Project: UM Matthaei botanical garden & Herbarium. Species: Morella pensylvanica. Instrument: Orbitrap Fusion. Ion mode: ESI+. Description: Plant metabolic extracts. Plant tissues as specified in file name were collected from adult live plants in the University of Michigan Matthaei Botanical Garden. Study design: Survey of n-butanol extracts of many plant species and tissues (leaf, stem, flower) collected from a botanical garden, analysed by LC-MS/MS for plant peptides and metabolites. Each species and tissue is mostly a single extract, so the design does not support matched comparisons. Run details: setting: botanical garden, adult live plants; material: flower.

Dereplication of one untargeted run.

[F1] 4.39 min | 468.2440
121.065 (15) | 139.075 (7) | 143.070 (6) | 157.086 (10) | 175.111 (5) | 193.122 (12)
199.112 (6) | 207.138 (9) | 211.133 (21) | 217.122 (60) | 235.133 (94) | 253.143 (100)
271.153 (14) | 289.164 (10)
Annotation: Likely formula C20H34O11 ([M+NH4]+, ion C20H38NO11+).
Peaks:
289.164: C14H25O6+
271.153: C14H23O5+
253.143: C14H21O4+
235.133: C14H19O3+
217.122: C14H17O2+
211.133: C12H19O3+
207.138: C13H19O2+
199.112: C14H15O+
193.122: C12H17O2+
157.086: C8H13O3+
143.070: C7H11O3+
139.075: C8H11O2+
121.065: C8H9O+

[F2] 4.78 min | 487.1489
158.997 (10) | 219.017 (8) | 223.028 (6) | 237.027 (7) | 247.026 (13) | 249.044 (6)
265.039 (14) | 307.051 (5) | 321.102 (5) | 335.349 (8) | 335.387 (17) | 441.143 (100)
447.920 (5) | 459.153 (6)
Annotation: Not annotated.

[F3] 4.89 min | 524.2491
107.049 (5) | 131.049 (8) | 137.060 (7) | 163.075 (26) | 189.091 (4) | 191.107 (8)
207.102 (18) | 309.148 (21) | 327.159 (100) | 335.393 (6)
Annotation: Likely formula C26H34O10 ([M+NH4]+, ion C26H38NO10+).
Peaks:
327.159: C20H23O4+
207.102: C12H15O3+
191.107: C12H15O2+
189.091: C12H13O2+
163.075: C10H11O2+
137.060: C8H9O2+
131.049: C9H7O+
107.049: C7H7O+
